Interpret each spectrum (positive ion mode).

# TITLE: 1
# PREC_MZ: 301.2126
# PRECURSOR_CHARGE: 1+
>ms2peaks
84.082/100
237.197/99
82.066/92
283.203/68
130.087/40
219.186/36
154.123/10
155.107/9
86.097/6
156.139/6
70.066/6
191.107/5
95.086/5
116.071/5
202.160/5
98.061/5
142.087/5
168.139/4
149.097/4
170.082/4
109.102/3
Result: Fragments: 283.203 C15H27N2O3+, 237.197 C14H25N2O+, 84.082 C5H10N+, 82.066 C5H8N+. C15H29N2O4+; most likely C15H28N2O4 as [M+H]+. No structure assigned. Likely class: Carboxylic acids and derivatives. Confidence 0.84. Eluted at 655 s.

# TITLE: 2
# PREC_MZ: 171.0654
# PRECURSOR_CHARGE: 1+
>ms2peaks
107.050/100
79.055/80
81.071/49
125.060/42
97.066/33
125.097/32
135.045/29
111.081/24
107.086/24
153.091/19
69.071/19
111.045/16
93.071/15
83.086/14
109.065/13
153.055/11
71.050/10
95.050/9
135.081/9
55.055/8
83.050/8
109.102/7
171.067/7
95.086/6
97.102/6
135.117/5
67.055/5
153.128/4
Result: Level 3: related to the [M+H]+ ion of Hydroxyphenyllactic acid, O=C(O)C(O)Cc1ccc(O)cc1, with -C (-12.0000 Da). Formula C8H10O4, [M+H]+. The link is tentative. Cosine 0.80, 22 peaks. Eluted at 656 s.

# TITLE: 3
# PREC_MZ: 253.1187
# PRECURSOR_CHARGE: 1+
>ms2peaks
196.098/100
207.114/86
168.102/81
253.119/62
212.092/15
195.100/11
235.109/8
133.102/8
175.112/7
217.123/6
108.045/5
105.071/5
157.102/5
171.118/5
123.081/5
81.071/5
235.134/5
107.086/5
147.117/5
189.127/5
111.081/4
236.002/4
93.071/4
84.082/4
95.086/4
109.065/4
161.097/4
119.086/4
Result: Peaks explained: 212.092 C10H14NO4+, 207.114 C11H15N2O2+, 196.098 C10H14NO3+, 168.102 C9H14NO2+. C12H17N2O4+; most likely C12H16N2O4 as [M+H]+. No structure assigned. Likely class: Carboxylic acids and derivatives. Confidence 0.96. Eluted at 656 s.
Structure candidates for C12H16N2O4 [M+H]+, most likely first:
- CCCCc1cnc(C(=O)NCC(=O)O)c(O)c1 (in silico): 0.11
- CC(O)CCc1ccc(C(=O)NCC(=O)O)nc1 (in silico): 0.03
- none of these: 0.86

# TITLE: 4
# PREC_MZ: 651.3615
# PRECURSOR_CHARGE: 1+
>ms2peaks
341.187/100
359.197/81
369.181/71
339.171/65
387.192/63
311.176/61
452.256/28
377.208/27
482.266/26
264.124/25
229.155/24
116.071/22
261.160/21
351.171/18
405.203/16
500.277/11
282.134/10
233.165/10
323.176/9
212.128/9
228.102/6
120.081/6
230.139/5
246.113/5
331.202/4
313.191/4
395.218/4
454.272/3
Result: C32H51N4O10+; most likely C32H50N4O10 as [M+H]+. No structure assigned. Confidence 0.92. Eluted at 656 s.
Structure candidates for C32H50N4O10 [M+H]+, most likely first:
- CC(C)CC(NC(=O)C(Cc1ccccc1)NCC(=O)C(O)C(O)C(O)CO)C(=O)NC(CC(C)C)C(=O)N1CCCC1C(=O)O (in silico): 0.18
- none of these: 0.82

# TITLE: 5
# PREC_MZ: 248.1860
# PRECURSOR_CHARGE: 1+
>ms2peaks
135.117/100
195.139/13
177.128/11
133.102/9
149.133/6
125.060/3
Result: Fragment formulas: 195.139 C12H19O2+, 177.128 C12H17O+, 135.117 C10H15+, 133.102 C10H13+. Ion formula C12H26NO4+; adduct and structure open. Confidence 0.99. Eluted at 657 s.

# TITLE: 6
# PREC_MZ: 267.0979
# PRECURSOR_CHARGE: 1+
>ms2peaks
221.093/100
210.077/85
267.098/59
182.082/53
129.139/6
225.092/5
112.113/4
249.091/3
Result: Assigned ions: 221.093 C11H13N2O3+, 210.077 C10H12NO4+, 182.082 C9H12NO3+. C12H15N2O5+; most likely C12H14N2O5 as [M+H]+. No structure assigned. Likely class: Carboxylic acids and derivatives. Confidence 0.93. Eluted at 657 s.
Structure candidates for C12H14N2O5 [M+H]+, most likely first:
- O=C(O)CCCc1ccc(C(=O)NCC(=O)O)nc1 (in silico): 0.19
- none of these: 0.81

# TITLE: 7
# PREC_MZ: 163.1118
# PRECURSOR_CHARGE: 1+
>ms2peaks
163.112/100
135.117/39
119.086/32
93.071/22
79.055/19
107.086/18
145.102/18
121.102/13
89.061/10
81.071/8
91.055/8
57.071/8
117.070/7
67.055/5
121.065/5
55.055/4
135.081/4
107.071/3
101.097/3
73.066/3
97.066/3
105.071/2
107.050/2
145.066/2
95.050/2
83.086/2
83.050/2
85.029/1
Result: Ion formula C11H15O+; adduct and structure open. Confidence 1.00. Eluted at 659 s.

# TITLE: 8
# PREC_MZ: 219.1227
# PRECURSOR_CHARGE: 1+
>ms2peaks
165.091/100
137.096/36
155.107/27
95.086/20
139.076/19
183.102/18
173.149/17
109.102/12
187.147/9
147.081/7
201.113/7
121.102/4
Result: Assigned ions: 165.091 C10H13O2+, 137.096 C9H13O+. C10H19O5+; most likely C10H18O5 as [M+H]+. No structure assigned. Confidence 0.97. Eluted at 660 s.

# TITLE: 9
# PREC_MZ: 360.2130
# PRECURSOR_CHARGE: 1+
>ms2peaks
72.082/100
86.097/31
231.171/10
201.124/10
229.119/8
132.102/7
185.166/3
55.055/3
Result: C16H30N3O6+; most likely C16H29N3O6 as [M+H]+. No structure assigned. Likely class: Carboxylic acids and derivatives. Confidence 0.99. Eluted at 660 s.

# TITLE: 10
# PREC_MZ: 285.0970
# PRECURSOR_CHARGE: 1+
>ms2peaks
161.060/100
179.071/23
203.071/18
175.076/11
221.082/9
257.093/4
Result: Assigned ions: 179.071 C10H11O3+, 161.060 C10H9O2+. Ion formula C13H17O7+; adduct and structure open. Confidence 0.96. Eluted at 662 s.

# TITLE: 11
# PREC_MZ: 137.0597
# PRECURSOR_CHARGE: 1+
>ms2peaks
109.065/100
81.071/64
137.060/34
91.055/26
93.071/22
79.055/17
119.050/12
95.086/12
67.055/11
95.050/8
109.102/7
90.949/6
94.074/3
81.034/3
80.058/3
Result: C8H9O2+; most likely C8H8O2 as [M+H]+. No structure assigned. Confidence 0.79. Eluted at 662 s.
Structure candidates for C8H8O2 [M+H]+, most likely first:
- Phenylacetic acid, O=C(O)Cc1ccccc1: 0.08
- 4-Hydroxyphenylacetaldehyde, O=CCc1ccc(O)cc1: 0.04
- none of these: 0.88

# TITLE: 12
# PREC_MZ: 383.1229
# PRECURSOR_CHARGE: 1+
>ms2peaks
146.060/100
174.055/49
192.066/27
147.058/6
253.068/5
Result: Ion formula C20H19N2O6+; adduct and structure open. Likely class: Indoles and derivatives. Confidence 0.94. Eluted at 663 s.

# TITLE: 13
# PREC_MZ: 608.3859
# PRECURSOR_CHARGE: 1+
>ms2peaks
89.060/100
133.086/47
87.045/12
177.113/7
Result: Tentative: HO-PEG13-OH (C26H54O14, [M+NH4]+), OCCOCCOCCOCCOCCOCCOCCOCCOCCOCCOCCOCCOCCO, or a close isomer. Eluted at 664 s.

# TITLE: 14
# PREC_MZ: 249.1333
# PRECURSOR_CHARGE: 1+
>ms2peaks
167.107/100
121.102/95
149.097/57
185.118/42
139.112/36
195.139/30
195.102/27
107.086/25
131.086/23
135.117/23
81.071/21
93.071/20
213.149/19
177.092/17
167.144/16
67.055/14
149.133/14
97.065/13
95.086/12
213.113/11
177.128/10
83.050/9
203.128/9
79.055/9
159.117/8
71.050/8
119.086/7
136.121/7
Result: C11H21O6+; most likely C11H20O6 as [M+H]+. No structure assigned. Confidence 0.81. Eluted at 665 s.
Structure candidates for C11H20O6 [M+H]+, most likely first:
- 2,3-dihydroxyundecanedioic acid, O=C(O)CCCCCCCC(O)C(O)C(=O)O: 0.42
- none of these: 0.58

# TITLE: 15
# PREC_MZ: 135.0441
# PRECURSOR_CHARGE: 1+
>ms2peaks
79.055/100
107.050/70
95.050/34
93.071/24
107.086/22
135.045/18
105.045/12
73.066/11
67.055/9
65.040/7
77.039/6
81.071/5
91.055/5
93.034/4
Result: Ion formula C8H7O2+; adduct and structure open. Confidence 1.00. Eluted at 665 s.

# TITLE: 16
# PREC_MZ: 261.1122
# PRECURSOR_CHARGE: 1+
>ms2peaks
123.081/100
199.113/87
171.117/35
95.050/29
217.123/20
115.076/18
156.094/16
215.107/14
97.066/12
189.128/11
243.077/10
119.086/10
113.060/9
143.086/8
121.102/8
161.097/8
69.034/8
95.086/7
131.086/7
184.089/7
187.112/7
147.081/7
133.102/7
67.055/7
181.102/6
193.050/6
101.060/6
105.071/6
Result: Tentative composition C15H17O4+. This ion alone may not settle the call. Confidence 0.87. Eluted at 665 s.

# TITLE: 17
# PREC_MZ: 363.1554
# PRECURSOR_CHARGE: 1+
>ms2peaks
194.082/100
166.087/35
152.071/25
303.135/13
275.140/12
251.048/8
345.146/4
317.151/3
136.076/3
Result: Tentative composition C18H23N2O6+. Confidence 0.50. Eluted at 666 s.

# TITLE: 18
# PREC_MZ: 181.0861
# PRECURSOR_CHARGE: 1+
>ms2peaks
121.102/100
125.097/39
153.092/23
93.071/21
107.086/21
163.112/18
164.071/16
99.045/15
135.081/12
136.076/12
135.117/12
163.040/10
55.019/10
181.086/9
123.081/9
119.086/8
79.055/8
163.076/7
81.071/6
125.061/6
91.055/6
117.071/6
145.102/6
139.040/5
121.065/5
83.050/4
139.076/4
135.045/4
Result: Assigned ions: 153.092 C9H13O2+, 125.097 C8H13O+, 107.086 C8H11+, 93.071 C7H9+. Ion formula C10H13O3+; adduct and structure open. Confidence 1.00. Eluted at 667 s.

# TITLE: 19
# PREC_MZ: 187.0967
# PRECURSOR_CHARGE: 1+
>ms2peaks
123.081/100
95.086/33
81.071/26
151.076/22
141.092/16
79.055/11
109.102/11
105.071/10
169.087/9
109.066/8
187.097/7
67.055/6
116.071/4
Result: C9H15O4+; most likely C9H14O4 as [M+H]+. No structure assigned. Confidence 0.87. Eluted at 668 s.

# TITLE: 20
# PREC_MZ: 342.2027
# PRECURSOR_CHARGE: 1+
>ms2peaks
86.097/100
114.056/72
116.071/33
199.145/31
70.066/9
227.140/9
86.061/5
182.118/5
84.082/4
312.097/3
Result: C16H28N3O5+; most likely C16H27N3O5 as [M+H]+. No structure assigned. Confidence 1.00. Eluted at 669 s.
Structure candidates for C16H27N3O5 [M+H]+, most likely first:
- CCC(C)C(NC(=O)C(C)NC(C)=O)C(=O)N1CCCC1C(=O)O (in silico): 0.13
- none of these: 0.87

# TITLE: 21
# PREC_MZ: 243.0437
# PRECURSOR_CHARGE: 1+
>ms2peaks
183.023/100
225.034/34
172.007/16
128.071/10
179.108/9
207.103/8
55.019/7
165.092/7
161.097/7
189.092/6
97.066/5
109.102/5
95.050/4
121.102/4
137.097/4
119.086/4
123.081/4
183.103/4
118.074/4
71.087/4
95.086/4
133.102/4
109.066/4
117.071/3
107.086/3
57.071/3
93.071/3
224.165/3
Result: Ion C9H11N2O4S+; neutral C9H10N2O4S, RDBE 6; structure open. Eluted at 670 s.

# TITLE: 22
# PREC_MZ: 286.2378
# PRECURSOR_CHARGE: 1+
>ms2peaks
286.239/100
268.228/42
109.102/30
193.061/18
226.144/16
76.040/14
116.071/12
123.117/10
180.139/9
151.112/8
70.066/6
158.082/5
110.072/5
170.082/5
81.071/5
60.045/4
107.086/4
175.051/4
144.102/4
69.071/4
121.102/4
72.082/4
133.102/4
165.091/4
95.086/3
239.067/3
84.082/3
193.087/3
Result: Ion formula C16H32NO3+; adduct and structure open. Confidence 0.95. Eluted at 674 s.

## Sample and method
Organism or sample type: Mus musculus
Acquired on: Q-Exactive
Study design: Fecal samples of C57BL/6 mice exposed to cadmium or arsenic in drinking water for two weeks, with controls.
Medium: drinking water
Strain: C57BL/6
Material: feces
Time: 2 weeks exposure
Method: nanoLC Q-Exactive positive DDA
Study: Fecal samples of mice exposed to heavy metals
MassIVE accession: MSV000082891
